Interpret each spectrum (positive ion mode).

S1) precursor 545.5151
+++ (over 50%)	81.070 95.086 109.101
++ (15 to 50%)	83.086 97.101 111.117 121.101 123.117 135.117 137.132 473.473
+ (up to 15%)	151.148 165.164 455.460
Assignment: Ion C33H69O5+, likely [M+H]+ of C33H68O5; structure open. (p = 0.98). Retention time: 403 s.
Assigned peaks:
81.070: C6H9+
83.086: C6H11+
95.086: C7H11+
97.101: C7H13+
109.101: C8H13+
111.117: C8H15+
121.101: C9H13+
123.117: C9H15+
135.117: C10H15+
137.132: C10H17+
151.148: C11H19+
165.164: C12H21+
455.460: C33H59+
473.473: C33H61O+

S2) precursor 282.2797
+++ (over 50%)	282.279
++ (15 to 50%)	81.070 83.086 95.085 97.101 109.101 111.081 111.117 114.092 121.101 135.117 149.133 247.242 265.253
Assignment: Level 3: C18H35NO | [M+H]+ | FA 18:1 amide or isomer. Double-bond position and branching are not determined. Retention time: 413 s.
Assigned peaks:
81.070: C6H9+
83.086: C6H11+
95.085: C7H11+
97.101: C7H13+
109.101: C8H13+
111.081: C7H11O+
111.117: C8H15+
114.092: C6H12NO+
121.101: C9H13+
135.117: C10H15+
149.133: C11H17+
247.242: C18H31+
265.253: C18H33O+
282.279: precursor

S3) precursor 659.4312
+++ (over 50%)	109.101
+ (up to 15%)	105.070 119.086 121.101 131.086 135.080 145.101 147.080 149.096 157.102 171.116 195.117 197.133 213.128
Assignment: Fucoxanthin, C42H58O6, [M+H]+, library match (level 2). SMILES CC(=O)OC1CC(C)(C)C(=C=CC(C)=CC=CC(C)=CC=CC=C(C)C=CC=C(C)C(=O)CC23OC2(C)CC(O)CC3(C)C)C(C)(O)C1. Retention time: 414 s.
Assigned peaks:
105.070: C8H9+
109.101: C8H13+
119.086: C9H11+
121.101: C9H13+
131.086: C10H11+
135.080: C9H11O+
145.101: C11H13+
147.080: C10H11O+
149.096: C10H13O+
157.102: C12H13+
171.116: C13H15+
195.117: C15H15+
197.133: C15H17+
213.128: C15H17O+

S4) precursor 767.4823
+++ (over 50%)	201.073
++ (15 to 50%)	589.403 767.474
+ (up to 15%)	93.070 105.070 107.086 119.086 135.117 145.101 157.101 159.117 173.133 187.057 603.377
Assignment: Ion C47H68NaO7+, likely [M+Na]+ of C47H68O7; structure open. (p = 0.92). Retention time: 447 s.
Assigned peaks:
93.070: C7H9+
105.070: C8H9+
107.086: C8H11+
119.086: C9H11+
135.117: C10H15+
145.101: C11H13+
157.101: C12H13+
159.117: C12H15+
187.057: C6H12NaO5+
201.073: C7H14NaO5+
589.403: C40H54NaO2+

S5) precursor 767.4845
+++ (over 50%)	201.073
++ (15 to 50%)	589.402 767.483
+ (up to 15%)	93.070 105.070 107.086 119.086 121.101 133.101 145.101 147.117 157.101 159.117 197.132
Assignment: Ion C47H68NaO7+, likely [M+Na]+ of C47H68O7; structure open. (p = 0.93). Retention time: 448 s.
Assigned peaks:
93.070: C7H9+
107.086: C8H11+
119.086: C9H11+
133.101: C10H13+
145.101: C11H13+
159.117: C12H15+
201.073: C7H14NaO5+
589.402: C40H54NaO2+
767.483: precursor

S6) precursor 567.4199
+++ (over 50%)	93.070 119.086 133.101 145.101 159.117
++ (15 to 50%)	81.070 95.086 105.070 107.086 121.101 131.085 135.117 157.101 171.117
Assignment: Composition C40H55O2+; not identified further. (p = 1.00). Retention time: 452 s.
Assigned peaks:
81.070: C6H9+
93.070: C7H9+
95.086: C7H11+
105.070: C8H9+
107.086: C8H11+
119.086: C9H11+
121.101: C9H13+
131.085: C10H11+
133.101: C10H13+
135.117: C10H15+
145.101: C11H13+
157.101: C12H13+
159.117: C12H15+
171.117: C13H15+

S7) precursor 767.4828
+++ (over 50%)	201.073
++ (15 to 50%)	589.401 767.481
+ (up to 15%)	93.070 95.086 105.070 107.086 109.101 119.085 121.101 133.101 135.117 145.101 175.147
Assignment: Ion C47H68NaO7+, likely [M+Na]+ of C47H68O7; structure open. (p = 0.91). Retention time: 456 s.
Assigned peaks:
95.086: C7H11+
105.070: C8H9+
107.086: C8H11+
109.101: C8H13+
119.085: C9H11+
121.101: C9H13+
133.101: C10H13+
135.117: C10H15+
145.101: C11H13+
201.073: C7H14NaO5+
589.401: C40H54NaO2+
767.481: precursor

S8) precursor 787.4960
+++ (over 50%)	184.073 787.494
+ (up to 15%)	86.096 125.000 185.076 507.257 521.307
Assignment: No confident match or formula. Retention time: 473 s.

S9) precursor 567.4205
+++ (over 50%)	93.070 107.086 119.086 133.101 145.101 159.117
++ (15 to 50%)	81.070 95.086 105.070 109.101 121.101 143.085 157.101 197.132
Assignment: Composition C40H55O2+; not identified further. (p = 1.00). Retention time: 474 s.
Assigned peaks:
81.070: C6H9+
93.070: C7H9+
95.086: C7H11+
105.070: C8H9+
107.086: C8H11+
109.101: C8H13+
119.086: C9H11+
121.101: C9H13+
133.101: C10H13+
143.085: C11H11+
145.101: C11H13+
157.101: C12H13+
159.117: C12H15+
197.132: C15H17+

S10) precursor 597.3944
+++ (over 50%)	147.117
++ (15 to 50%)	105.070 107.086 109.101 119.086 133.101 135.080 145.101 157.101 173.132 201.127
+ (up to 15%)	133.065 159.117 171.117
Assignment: Composition C40H53O4+; not identified further. (p = 1.00). Retention time: 490 s.
Assigned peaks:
105.070: C8H9+
107.086: C8H11+
109.101: C8H13+
119.086: C9H11+
133.065: C9H9O+
133.101: C10H13+
135.080: C9H11O+
145.101: C11H13+
147.117: C11H15+
157.101: C12H13+
159.117: C12H15+
171.117: C13H15+
173.132: C13H17+
201.127: C14H17O+

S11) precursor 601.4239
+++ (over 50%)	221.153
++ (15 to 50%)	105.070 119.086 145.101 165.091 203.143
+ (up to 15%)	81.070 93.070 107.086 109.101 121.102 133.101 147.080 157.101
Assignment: Composition C40H57O4+; not identified further. (p = 1.00). Retention time: 490 s.
Assigned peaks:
81.070: C6H9+
93.070: C7H9+
105.070: C8H9+
107.086: C8H11+
109.101: C8H13+
119.086: C9H11+
121.102: C9H13+
133.101: C10H13+
145.101: C11H13+
147.080: C10H11O+
157.101: C12H13+
165.091: C10H13O2+
203.143: C14H19O+
221.153: C14H21O2+

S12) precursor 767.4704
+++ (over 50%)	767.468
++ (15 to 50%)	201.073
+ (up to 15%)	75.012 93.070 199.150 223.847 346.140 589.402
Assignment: No annotation. Retention time: 494 s.

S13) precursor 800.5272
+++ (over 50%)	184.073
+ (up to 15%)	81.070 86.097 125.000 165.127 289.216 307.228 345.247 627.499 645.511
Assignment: Level 3: PC 38:9 | C46H74NO8P | [M+H]+. Retention time: 512 s.
Assigned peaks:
86.097: C5H12N+
184.073: C5H15NO4P+
289.216: C19H29O2+

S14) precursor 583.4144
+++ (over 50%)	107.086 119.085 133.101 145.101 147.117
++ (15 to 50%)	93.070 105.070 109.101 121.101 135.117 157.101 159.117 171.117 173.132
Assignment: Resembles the [M+H]+ spectrum of Astaxanthin (CC(C=CC=C(C)C=CC1C(C)C(=O)C(=O)CC1(C)C)=CC=CC=C(C)C=CC=C(C)C=CC1C(C)C(=O)C(=O)CC1(C)C, m/z 597.3938); the precursor differs by +H2 -O. Formula C40H54O3, [M+H]+. Suggests a carbonyl reduced to CH2. The formula is firmer than the structure. Retention time: 513 s.
Assigned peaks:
93.070: C7H9+
105.070: C8H9+
107.086: C8H11+
109.101: C8H13+
119.085: C9H11+
121.101: C9H13+
133.101: C10H13+
135.117: C10H15+
145.101: C11H13+
147.117: C11H15+
157.101: C12H13+
159.117: C12H15+
171.117: C13H15+
173.132: C13H17+

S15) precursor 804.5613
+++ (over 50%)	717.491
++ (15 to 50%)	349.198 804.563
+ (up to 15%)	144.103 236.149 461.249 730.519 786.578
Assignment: Unassigned. Retention time: 517 s.

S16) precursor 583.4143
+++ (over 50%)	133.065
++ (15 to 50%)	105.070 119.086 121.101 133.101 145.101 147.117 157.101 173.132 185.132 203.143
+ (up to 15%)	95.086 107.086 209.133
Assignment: Composition C40H55O3+; not identified further. (p = 1.00). Retention time: 525 s.
Assigned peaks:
95.086: C7H11+
105.070: C8H9+
107.086: C8H11+
119.086: C9H11+
121.101: C9H13+
133.065: C9H9O+
133.101: C10H13+
145.101: C11H13+
147.117: C11H15+
157.101: C12H13+
173.132: C13H17+
185.132: C14H17+
203.143: C14H19O+
209.133: C16H17+

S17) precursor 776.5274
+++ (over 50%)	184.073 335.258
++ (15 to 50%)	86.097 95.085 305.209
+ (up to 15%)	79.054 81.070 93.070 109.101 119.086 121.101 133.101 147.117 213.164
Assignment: phosphatidylcholine; PC 36:7; C44H74NO8P; [M+H]+. Sum composition; the individual chains are not resolved. Retention time: 527 s.
Assigned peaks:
79.054: C6H7+
81.070: C6H9+
86.097: C5H12N+
93.070: C7H9+
95.085: C7H11+
109.101: C8H13+
119.086: C9H11+
121.101: C9H13+
133.101: C10H13+
147.117: C11H15+
184.073: C5H15NO4P+
213.164: C16H21+
335.258: C21H35O3+

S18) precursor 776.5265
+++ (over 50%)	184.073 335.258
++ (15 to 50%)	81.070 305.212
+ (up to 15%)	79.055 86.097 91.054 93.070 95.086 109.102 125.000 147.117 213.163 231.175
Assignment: Level 3: PC 36:7 | C44H74NO8P | [M+H]+. Retention time: 529 s.
Assigned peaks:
79.055: C6H7+
81.070: C6H9+
86.097: C5H12N+
91.054: C7H7+
93.070: C7H9+
95.086: C7H11+
109.102: C8H13+
125.000: C2H6O4P+
147.117: C11H15+
184.073: C5H15NO4P+
213.163: C16H21+
231.175: C16H23O+
305.212: C19H29O3+
335.258: C21H35O3+

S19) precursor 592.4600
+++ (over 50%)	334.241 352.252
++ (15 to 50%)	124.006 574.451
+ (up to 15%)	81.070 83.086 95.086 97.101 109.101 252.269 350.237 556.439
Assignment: Ion C32H66NO6S+, likely [M+H]+ of C32H65NO6S; structure open. Likely class: Fatty Acyls. (p = 0.94). Retention time: 534 s.
Candidates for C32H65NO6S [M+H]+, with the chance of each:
CC(C)CCCCCCCCCCCC(O)C(CS(=O)(=O)O)NC(=O)C(O)CCCCCCCCCCC(C)C 19%
CCCCCCCCCCCCCCC(O)C(CS(=O)(=O)O)NC(=O)C(O)CCCCCCCCCCCCC 3%
not listed 78%
Assigned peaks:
81.070: C6H9+
83.086: C6H11+
95.086: C7H11+
97.101: C7H13+
109.101: C8H13+
124.006: C2H6NO3S+
252.269: C17H34N+
334.241: C17H36NO3S+
352.252: C17H38NO4S+
556.439: C32H62NO4S+
574.451: C32H64NO5S+

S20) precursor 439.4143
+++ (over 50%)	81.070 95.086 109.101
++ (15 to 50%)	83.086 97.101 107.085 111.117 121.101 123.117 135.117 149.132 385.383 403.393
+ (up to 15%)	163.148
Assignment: Composition C28H55O3+; not identified further. (p = 1.00). Retention time: 546 s.
Assigned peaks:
81.070: C6H9+
83.086: C6H11+
95.086: C7H11+
97.101: C7H13+
107.085: C8H11+
109.101: C8H13+
111.117: C8H15+
121.101: C9H13+
123.117: C9H15+
135.117: C10H15+
149.132: C11H17+
163.148: C12H19+
385.383: C28H49+
403.393: C28H51O+

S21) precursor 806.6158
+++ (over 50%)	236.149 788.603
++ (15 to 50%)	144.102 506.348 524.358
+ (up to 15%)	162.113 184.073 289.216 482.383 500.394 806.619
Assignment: Unknown. Retention time: 547 s.

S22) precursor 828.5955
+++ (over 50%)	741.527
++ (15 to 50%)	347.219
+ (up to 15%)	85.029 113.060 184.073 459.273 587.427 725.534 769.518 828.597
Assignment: Unknown. Retention time: 549 s.

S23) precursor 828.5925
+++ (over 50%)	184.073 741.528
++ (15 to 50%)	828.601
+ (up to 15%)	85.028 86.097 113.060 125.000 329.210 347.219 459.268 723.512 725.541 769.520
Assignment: Unassigned. Retention time: 565 s.

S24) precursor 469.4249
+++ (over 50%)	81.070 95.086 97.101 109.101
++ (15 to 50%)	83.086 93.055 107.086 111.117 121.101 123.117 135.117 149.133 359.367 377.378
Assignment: [M+H]+ of MG 26:1, C29H56O4. (p = 0.92). Retention time: 572 s.
Assigned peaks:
81.070: C6H9+
83.086: C6H11+
93.055: C3H9O3+
95.086: C7H11+
97.101: C7H13+
107.086: C8H11+
109.101: C8H13+
111.117: C8H15+
121.101: C9H13+
123.117: C9H15+
135.117: C10H15+
149.133: C11H17+
359.367: C26H47+
377.378: C26H49O+

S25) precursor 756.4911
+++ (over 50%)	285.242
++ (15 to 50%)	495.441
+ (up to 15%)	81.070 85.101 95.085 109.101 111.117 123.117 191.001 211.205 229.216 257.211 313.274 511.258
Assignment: sulfoquinovosyldiacylglycerol; SQDG 14:0_14:0; C37H70O12S; [M+NH4]+. Retention time: 574 s.
Assigned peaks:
81.070: C6H9+
85.101: C6H13+
95.085: C7H11+
109.101: C8H13+
111.117: C8H15+
123.117: C9H15+
191.001: C6H7O5S+
211.205: C14H27O+
229.216: C14H29O2+
257.211: C15H29O3+
285.242: C17H33O3+
313.274: C19H37O3+
495.441: C31H59O4+
511.258: C23H43O10S+

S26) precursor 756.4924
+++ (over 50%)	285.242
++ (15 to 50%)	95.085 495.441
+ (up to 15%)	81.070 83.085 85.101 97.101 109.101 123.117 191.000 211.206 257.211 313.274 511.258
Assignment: SQDG 14:0_14:0, C37H70O12S, [M+NH4]+; sulfoquinovosyldiacylglycerol by its class-specific fragments. Retention time: 579 s.
Assigned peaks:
81.070: C6H9+
83.085: C6H11+
85.101: C6H13+
95.085: C7H11+
97.101: C7H13+
109.101: C8H13+
123.117: C9H15+
211.206: C14H27O+
257.211: C15H29O3+
285.242: C17H33O3+
313.274: C19H37O3+
495.441: C31H59O4+
511.258: C23H43O10S+

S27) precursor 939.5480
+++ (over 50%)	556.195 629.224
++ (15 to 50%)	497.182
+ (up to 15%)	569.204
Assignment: Unknown. Retention time: 579 s.

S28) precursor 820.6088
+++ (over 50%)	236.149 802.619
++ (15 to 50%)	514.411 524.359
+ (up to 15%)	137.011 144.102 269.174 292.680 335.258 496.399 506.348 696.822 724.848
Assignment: [M+H]+ of DGTS 41:9, C51H81NO7 (rule-based lipid annotation). Sum composition; the individual chains are not resolved. Retention time: 588 s.
Assigned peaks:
144.102: C7H14NO2+
236.149: C10H22NO5+
269.174: C15H25O4+
335.258: C21H35O3+
496.399: C29H54NO5+
506.348: C29H48NO6+
514.411: C29H56NO6+
524.359: C29H50NO7+

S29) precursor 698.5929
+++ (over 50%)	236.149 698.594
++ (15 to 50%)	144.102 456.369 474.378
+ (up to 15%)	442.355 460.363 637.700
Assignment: DGTS 31:0, C41H79NO7, [M+H]+; DGTS or DGTA betaine lipid by its class-specific fragments. Retention time: 592 s.
Assigned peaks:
144.102: C7H14NO2+
236.149: C10H22NO5+
442.355: C25H48NO5+
456.369: C26H50NO5+
460.363: C25H50NO6+
474.378: C26H52NO6+
698.594: precursor

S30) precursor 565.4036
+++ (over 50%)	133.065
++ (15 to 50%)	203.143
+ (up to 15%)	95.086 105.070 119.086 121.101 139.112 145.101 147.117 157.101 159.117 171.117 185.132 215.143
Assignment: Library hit: Canthaxanthin (Euglenanone); C40H52O2; [M+H]+; C1(=O)CCC(C)(C)C(C=CC(C)=CC=CC(C)=CC=CC=C(C)C=CC=C(C)C=CC2=C(C)C(=O)CCC2(C)C)=C1C. Retention time: 593 s.
Assigned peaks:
95.086: C7H11+
105.070: C8H9+
119.086: C9H11+
121.101: C9H13+
133.065: C9H9O+
139.112: C9H15O+
145.101: C11H13+
147.117: C11H15+
157.101: C12H13+
159.117: C12H15+
171.117: C13H15+
185.132: C14H17+
203.143: C14H19O+
215.143: C15H19O+

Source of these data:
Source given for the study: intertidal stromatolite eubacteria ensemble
Acquired on: Q Exactive
Preparation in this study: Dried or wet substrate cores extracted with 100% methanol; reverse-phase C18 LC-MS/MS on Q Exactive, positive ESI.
Time: day 1
Setting: Lower of pool
Core depth: bottom
Method: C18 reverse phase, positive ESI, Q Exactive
Material: stromatolite substrate core
Extract: methanol (100%)
Data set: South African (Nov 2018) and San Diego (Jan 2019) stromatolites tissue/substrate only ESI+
